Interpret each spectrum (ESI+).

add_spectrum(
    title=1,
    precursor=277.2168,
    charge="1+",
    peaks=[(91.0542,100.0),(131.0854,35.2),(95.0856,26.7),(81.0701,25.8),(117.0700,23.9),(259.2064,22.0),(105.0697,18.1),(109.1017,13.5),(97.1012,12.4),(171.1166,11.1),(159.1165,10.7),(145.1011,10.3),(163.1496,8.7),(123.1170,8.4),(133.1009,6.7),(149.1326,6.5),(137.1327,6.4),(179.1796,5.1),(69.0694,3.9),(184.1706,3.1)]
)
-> The ion is C18H29O2+. Estimated probability 1.00. RT 889 s.
Annotated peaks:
  179.1796 = C13H23+ (loss of C5H6O2)
  159.1165 = C12H15+
  149.1326 = C11H17+
  145.1011 = C11H13+
  137.1327 = C10H17+
  133.1009 = C10H13+
  131.0854 = C10H11+
  123.1170 = C9H15+
  117.0700 = C9H9+
  109.1017 = C8H13+
  105.0697 = C8H9+
  97.1012 = C7H13+
  95.0856 = C7H11+
  91.0542 = C7H7+
  81.0701 = C6H9+

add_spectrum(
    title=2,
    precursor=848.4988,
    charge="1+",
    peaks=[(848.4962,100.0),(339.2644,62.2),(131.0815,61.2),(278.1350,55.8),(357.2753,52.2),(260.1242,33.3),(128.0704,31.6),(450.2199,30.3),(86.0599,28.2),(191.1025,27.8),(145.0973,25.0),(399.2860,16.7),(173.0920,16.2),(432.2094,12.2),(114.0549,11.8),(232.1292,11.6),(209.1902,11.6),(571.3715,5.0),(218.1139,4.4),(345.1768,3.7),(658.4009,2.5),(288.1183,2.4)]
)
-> C38H70N7O14+; most likely C38H69N7O14 as [M+H]+. No structure assigned. Estimated probability 0.90. RT 635 s.
Annotated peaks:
  848.4962 = C38H70N7O14+ (precursor)
  432.2094 = C17H30N5O8+
  345.1768 = C14H25N4O6+
  339.2644 = C19H35N2O3+
  232.1292 = C9H18N3O4+
  209.1902 = C14H25O+
  191.1025 = C7H15N2O4+
  173.0920 = C7H13N2O3+
  145.0973 = C6H13N2O2+
  131.0815 = C5H11N2O2+
  128.0704 = C6H10NO2+
  114.0549 = C5H8NO2+
  86.0599 = C4H8NO+
Candidates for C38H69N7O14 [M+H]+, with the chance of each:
  CCCCCCCCCCCC(O)CC(=O)NC(CCCN(O)C(C)=O)C(=O)NC(CCCN(O)C(C)=O)C(=O)NC(CO)C(=O)NC(CCCN(O)C(C)=O)C(=O)O (in silico): 0.20
  other: 0.80

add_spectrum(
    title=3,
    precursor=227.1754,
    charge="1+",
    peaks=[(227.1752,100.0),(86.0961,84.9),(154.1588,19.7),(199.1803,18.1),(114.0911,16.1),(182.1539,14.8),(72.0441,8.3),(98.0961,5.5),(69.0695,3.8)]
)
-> The ion is C12H23N2O2+. Class: Carboxylic acids and derivatives. Estimated probability 1.00. RT 405 s.
Annotated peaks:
  227.1752 = C12H23N2O2+ (precursor)
  199.1803 = C11H23N2O+ (loss of CO)
  182.1539 = C11H20NO+ (loss of CH3NO)
  154.1588 = C10H20N+ (loss of C2H3NO2)
  114.0911 = C6H12NO+
  98.0961 = C6H12N+
  86.0961 = C5H12N+
  72.0441 = C3H6NO+
  69.0695 = C5H9+

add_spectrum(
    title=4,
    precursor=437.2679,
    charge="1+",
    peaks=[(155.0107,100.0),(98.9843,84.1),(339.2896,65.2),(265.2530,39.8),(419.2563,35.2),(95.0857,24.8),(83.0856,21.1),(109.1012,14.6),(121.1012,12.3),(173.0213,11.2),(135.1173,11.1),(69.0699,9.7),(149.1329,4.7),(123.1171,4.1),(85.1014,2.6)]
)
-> Tentative: LPA 18:1 (C21H41O7P, [M+H]+). RT 805 s.
Annotated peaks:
  339.2896 = C21H39O3+ (loss of H3PO4)
  265.2530 = C18H33O+
  173.0213 = C3H10O6P+
  155.0107 = C3H8O5P+
  149.1329 = C11H17+
  135.1173 = C10H15+
  123.1171 = C9H15+
  121.1012 = C9H13+
  109.1012 = C8H13+
  98.9843 = H4O4P+
  95.0857 = C7H11+
  85.1014 = C6H13+
  83.0856 = C6H11+

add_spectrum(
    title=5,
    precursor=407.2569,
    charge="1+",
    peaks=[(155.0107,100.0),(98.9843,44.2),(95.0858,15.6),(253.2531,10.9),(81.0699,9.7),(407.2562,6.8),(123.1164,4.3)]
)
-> The ion is C20H40O6P+. Class: Glycerophospholipids. Estimated probability 0.96. RT 827 s.
Annotated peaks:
  407.2562 = C20H40O6P+ (precursor)
  253.2531 = C17H33O+
  155.0107 = C3H8O5P+
  123.1164 = C9H15+
  98.9843 = H4O4P+
  95.0858 = C7H11+
  81.0699 = C6H9+

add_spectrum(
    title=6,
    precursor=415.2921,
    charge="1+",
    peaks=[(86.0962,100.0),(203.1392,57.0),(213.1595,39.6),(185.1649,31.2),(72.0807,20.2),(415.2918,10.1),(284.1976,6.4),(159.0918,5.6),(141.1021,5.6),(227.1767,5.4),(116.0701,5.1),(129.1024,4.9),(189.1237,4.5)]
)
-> C20H39N4O5+; most likely C20H38N4O5 as [M+H]+. No structure assigned. Estimated probability 0.92. RT 367 s.
Annotated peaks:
  415.2918 = C20H39N4O5+ (precursor)
  213.1595 = C11H21N2O2+
  203.1392 = C9H19N2O3+
  189.1237 = C8H17N2O3+
  185.1649 = C10H21N2O+
  159.0918 = C10H11N2+
  141.1021 = C7H13N2O+
  129.1024 = C6H13N2O+
  116.0701 = C5H10NO2+
  86.0962 = C5H12N+
  72.0807 = C4H10N+

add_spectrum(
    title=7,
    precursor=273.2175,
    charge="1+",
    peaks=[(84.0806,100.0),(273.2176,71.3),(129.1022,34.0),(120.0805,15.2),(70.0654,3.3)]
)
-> C14H29N2O3+; most likely C14H28N2O3 as [M+H]+. No structure assigned. Class: Carboxylic acids and derivatives. Estimated probability 0.92. RT 392 s.
Annotated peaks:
  273.2176 = C14H29N2O3+ (precursor)
  129.1022 = C6H13N2O+
  120.0805 = C8H10N+
  84.0806 = C5H10N+
Candidates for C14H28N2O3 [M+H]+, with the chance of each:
  Lys-C8:0, CCCCCCCC(=O)NC(CCCCN)C(=O)O: 0.30
  N(6)-(Octanoyl)lysine, CCCCCCCC(=O)NCCCCC(N)C(=O)O: 0.11
  other: 0.59

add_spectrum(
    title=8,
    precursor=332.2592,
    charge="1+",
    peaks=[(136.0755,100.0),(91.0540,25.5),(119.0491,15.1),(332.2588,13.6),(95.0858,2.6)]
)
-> The ion is C21H34NO2+. Estimated probability 0.94. RT 873 s.
Annotated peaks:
  332.2588 = C21H34NO2+ (precursor)
  136.0755 = C8H10NO+
  119.0491 = C8H7O+
  91.0540 = C7H7+
Candidates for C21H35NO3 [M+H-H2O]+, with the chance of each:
  CCCCCCCCCCCCC(=O)NCC(O)c1ccc(O)cc1 (in silico): 0.12
  other: 0.88

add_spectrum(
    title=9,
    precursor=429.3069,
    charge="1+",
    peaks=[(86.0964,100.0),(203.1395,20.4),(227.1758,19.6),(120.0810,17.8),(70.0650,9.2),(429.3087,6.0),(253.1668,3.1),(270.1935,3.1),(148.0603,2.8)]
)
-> C21H41N4O5+; most likely C21H40N4O5 as [M+H]+. No structure assigned. Estimated probability 0.94. RT 382 s.
Annotated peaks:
  429.3087 = C21H41N4O5+ (precursor)
  227.1758 = C12H23N2O2+
  203.1395 = C9H19N2O3+
  120.0810 = C8H10N+
  86.0964 = C5H12N+
  70.0650 = C4H8N+

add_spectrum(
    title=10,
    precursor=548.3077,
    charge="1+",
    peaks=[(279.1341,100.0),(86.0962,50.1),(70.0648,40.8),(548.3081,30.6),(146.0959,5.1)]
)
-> The ion is C27H42N5O7+. Class: Polypeptides. Estimated probability 0.98. RT 369 s.
Annotated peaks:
  548.3081 = C27H42N5O7+ (precursor)
  279.1341 = C14H19N2O4+
  146.0959 = C10H12N+
  86.0962 = C5H12N+
  70.0648 = C4H8N+

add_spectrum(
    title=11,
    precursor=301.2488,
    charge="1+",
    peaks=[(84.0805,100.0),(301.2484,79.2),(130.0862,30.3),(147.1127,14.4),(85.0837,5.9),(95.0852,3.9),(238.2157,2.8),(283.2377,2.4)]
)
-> C16H32N2O3, seen as [M+H]+. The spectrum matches Lys-C10:0, CCCCCCCCCC(=O)NC(CCCCN)C(=O)O (MSI level 2). RT 515 s.
Annotated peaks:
  301.2484 = C16H33N2O3+ (precursor)
  238.2157 = C15H28NO+ (loss of CH5NO2)
  147.1127 = C6H15N2O2+ (*NC(CCCCN)C(=O)O)
  130.0862 = C6H12NO2+ (*C(CCCCN)C(=O)O)
  95.0852 = C7H11+
  84.0805 = C5H10N+

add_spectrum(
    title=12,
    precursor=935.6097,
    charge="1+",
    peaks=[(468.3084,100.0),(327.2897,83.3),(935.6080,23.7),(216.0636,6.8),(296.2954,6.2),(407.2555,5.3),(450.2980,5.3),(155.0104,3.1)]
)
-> The ion is C44H93N2O14P2+. Estimated probability 0.96. RT 795 s.
Annotated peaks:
  935.6080 = C44H93N2O14P2+ (precursor)
  407.2555 = C20H40O6P+
  327.2897 = C20H39O3+
  296.2954 = C19H38NO+
  216.0636 = C5H15NO6P+

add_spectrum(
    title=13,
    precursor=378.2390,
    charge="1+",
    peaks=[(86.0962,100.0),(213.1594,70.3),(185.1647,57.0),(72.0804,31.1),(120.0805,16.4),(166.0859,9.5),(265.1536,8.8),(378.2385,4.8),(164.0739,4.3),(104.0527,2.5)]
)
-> C20H32N3O4+; most likely C20H31N3O4 as [M+H]+. No structure assigned. Class: Polypeptides. Estimated probability 1.00. RT 372 s.
Annotated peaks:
  378.2385 = C20H32N3O4+ (precursor)
  265.1536 = C14H21N2O3+
  213.1594 = C11H21N2O2+
  185.1647 = C10H21N2O+
  166.0859 = C9H12NO2+
  120.0805 = C8H10N+
  86.0962 = C5H12N+
  72.0804 = C4H10N+
Candidates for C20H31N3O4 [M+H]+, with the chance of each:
  Ile-Val-Phe, CCC(C)C(N)C(=O)NC(C(=O)NC(Cc1ccccc1)C(=O)O)C(C)C: 0.44
  Leu-Val-Phe, CC(C)CC(N)C(=O)NC(C(=O)NC(Cc1ccccc1)C(=O)O)C(C)C: 0.04
  Val-Ile-Phe, CCC(C)C(NC(=O)C(N)C(C)C)C(=O)NC(Cc1ccccc1)C(=O)O: 0.03
  other: 0.49

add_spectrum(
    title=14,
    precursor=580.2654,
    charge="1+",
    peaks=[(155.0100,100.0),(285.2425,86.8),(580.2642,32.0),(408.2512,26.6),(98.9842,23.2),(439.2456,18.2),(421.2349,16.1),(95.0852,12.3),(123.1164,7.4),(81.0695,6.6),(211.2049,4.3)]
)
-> C22H48NO12P2+; most likely C22H47NO12P2 as [M+H]+. No structure assigned. Class: Glycerophospholipids. Estimated probability 0.93. RT 581 s.
Annotated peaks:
  580.2642 = C22H48NO12P2+ (precursor)
  439.2456 = C20H40O8P+
  421.2349 = C20H38O7P+
  408.2512 = C19H39NO6P+
  285.2425 = C17H33O3+
  211.2049 = C14H27O+
  155.0100 = C3H8O5P+
  123.1164 = C9H15+
  98.9842 = H4O4P+
  95.0852 = C7H11+
  81.0695 = C6H9+
Candidates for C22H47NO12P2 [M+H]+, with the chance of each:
  CCCCCCCCCCCCCC(=O)OCC(O)COP(=O)(O)OCC(O)COP(=O)(O)OCCN (in silico): 0.17
  CCCCCCCCCCCCCC(=O)OC(COP(=O)(O)OCCN)COP(=O)(O)OCC(O)CO (in silico): 0.06
  other: 0.77

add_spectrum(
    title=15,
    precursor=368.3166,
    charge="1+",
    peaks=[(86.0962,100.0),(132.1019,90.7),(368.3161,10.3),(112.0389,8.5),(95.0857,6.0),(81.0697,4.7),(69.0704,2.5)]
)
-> [M+H]+ of FA 16:1 amide of leucine, C22H41NO3. Estimated probability 0.95. RT 939 s.
Annotated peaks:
  368.3161 = C22H42NO3+ (precursor)
  132.1019 = C6H14NO2+
  112.0389 = C5H6NO2+
  95.0857 = C7H11+
  86.0962 = C5H12N+
  81.0697 = C6H9+

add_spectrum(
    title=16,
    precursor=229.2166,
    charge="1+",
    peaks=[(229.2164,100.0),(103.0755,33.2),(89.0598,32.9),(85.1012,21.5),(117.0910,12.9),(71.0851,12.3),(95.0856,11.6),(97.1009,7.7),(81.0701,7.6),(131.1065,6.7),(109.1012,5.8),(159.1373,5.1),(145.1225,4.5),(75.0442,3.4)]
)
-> C14H29O2+; most likely C14H28O2 as [M+H]+. No structure assigned. Class: Fatty Acyls. Estimated probability 0.98. RT 914 s.
Annotated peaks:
  229.2164 = C14H29O2+ (precursor)
  159.1373 = C9H19O2+ (loss of C5H10)
  145.1225 = C8H17O2+ (loss of C6H12)
  131.1065 = C7H15O2+ (loss of C7H14)
  117.0910 = C6H13O2+
  109.1012 = C8H13+
  103.0755 = C5H11O2+
  97.1009 = C7H13+
  95.0856 = C7H11+
  85.1012 = C6H13+
  81.0701 = C6H9+
  75.0442 = C3H7O2+
  71.0851 = C5H11+
Candidates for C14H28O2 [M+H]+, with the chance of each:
  Ethyl dodecanoate, CCCCCCCCCCCC(=O)OCC: 0.08
  Myristic acid, CCCCCCCCCCCCCC(=O)O: 0.07
  other: 0.85

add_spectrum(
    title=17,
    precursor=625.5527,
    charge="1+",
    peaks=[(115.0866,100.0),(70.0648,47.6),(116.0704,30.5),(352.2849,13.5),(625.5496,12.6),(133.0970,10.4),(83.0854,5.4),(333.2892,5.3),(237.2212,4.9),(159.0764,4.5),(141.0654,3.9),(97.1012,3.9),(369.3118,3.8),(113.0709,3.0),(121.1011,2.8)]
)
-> The ion is C37H73N2O5+. Class: Carboxylic acids and derivatives. Estimated probability 1.00. RT 925 s.
Annotated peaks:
  625.5496 = C37H73N2O5+ (precursor)
  352.2849 = C21H38NO3+
  333.2892 = C21H37N2O+
  237.2212 = C16H29O+
  159.0764 = C6H11N2O3+
  133.0970 = C5H13N2O2+
  116.0704 = C5H10NO2+
  115.0866 = C5H11N2O+
  83.0854 = C6H11+
  70.0648 = C4H8N+

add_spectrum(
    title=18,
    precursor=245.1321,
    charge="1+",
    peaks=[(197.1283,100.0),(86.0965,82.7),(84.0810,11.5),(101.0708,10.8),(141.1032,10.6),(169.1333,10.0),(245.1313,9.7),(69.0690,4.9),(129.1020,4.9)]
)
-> The ion is C11H21N2O2S+. Class: Carboximidic acids and derivatives. Estimated probability 0.99. RT 355 s.
Annotated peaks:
  245.1313 = C11H21N2O2S+ (precursor)
  197.1283 = C10H17N2O2+ (loss of CH4S)
  169.1333 = C9H17N2O+ (loss of C2H4OS)
  129.1020 = C6H13N2O+
  101.0708 = C4H9N2O+
  86.0965 = C5H12N+
  84.0810 = C5H10N+
  69.0690 = C5H9+

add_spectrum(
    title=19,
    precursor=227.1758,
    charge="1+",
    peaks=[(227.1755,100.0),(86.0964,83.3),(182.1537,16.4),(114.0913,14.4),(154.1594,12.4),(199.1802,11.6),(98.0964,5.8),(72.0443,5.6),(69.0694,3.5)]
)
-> The ion is C12H23N2O2+. Class: Carboxylic acids and derivatives. May be an in-source fragment. Estimated probability 1.00. RT 360 s.
Annotated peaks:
  227.1755 = C12H23N2O2+ (precursor)
  199.1802 = C11H23N2O+ (loss of CO)
  182.1537 = C11H20NO+ (loss of CH3NO)
  154.1594 = C10H20N+ (loss of C2H3NO2)
  114.0913 = C6H12NO+
  98.0964 = C6H12N+
  86.0964 = C5H12N+
  72.0443 = C3H6NO+
  69.0694 = C5H9+

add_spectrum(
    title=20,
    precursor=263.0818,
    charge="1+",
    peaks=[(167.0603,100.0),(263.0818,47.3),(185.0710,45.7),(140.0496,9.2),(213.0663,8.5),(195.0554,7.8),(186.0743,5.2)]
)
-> The ion is C16H11N2O2+. Estimated probability 1.00. RT 669 s.
Annotated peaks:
  263.0818 = C16H11N2O2+ (precursor)
  213.0663 = C12H9N2O2+ (loss of C4H2)
  195.0554 = C12H7N2O+ (loss of C4H4O)
  167.0603 = C11H7N2+ (loss of C5H4O2)
  140.0496 = C10H6N+

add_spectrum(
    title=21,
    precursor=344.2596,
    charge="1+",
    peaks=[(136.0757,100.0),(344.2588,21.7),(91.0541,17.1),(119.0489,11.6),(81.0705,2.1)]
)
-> The ion is C22H34NO2+. Estimated probability 1.00. RT 862 s.
Annotated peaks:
  344.2588 = C22H34NO2+ (precursor)
  136.0757 = C8H10NO+
  119.0489 = C8H7O+
  91.0541 = C7H7+

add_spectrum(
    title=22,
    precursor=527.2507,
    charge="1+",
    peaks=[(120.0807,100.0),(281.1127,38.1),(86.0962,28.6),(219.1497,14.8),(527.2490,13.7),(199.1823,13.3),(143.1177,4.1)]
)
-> The ion is C27H35N4O7+. Class: Polypeptides. Estimated probability 0.97. RT 389 s.
Annotated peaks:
  527.2490 = C27H35N4O7+ (precursor)
  281.1127 = C13H17N2O5+
  219.1497 = C13H19N2O+
  143.1177 = C7H15N2O+
  120.0807 = C8H10N+
  86.0962 = C5H12N+

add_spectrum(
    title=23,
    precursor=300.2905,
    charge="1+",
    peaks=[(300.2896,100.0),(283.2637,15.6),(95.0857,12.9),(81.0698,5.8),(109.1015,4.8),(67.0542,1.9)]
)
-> The ion is C18H38NO2+. Estimated probability 1.00. RT 880 s.
Annotated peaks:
  300.2896 = C18H38NO2+ (precursor)
  283.2637 = C18H35O2+ (loss of NH3)
  109.1015 = C8H13+
  95.0857 = C7H11+
  81.0698 = C6H9+
  67.0542 = C5H7+

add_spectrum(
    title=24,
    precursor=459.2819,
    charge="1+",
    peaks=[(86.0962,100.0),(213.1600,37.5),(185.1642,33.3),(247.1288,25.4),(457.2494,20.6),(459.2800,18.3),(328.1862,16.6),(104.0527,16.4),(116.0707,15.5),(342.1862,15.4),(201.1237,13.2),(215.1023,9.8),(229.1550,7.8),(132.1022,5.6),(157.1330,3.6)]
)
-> C21H39N4O7+; most likely C21H38N4O7 as [M+H]+. No structure assigned. Class: Polypeptides. Estimated probability 0.95. RT 361 s.
Annotated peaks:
  459.2800 = C21H39N4O7+ (precursor)
  328.1862 = C15H26N3O5+
  247.1288 = C10H19N2O5+
  229.1550 = C11H21N2O3+
  215.1023 = C9H15N2O4+
  213.1600 = C11H21N2O2+
  201.1237 = C9H17N2O3+
  185.1642 = C10H21N2O+
  132.1022 = C6H14NO2+
  116.0707 = C5H10NO2+
  86.0962 = C5H12N+

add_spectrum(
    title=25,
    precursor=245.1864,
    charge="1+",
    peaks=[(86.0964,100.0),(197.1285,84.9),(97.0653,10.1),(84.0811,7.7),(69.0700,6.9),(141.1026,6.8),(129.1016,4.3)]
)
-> C12H25N2O3+; most likely C12H24N2O3 as [M+H]+. No structure assigned. Class: Carboxylic acids and derivatives. Estimated probability 0.92. RT 358 s.
Annotated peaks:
  197.1285 = C10H17N2O2+ (loss of C2H8O)
  141.1026 = C7H13N2O+
  129.1016 = C6H13N2O+
  97.0653 = C6H9O+
  86.0964 = C5H12N+
  84.0811 = C5H10N+
  69.0700 = C5H9+

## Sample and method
Organism or sample type: Vibrio
Instrument: impact II
Study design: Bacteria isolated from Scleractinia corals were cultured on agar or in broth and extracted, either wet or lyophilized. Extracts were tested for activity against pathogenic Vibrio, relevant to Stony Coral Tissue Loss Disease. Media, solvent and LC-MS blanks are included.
Extract: Wet
Medium: agar
Strain: Of-T6-17
Data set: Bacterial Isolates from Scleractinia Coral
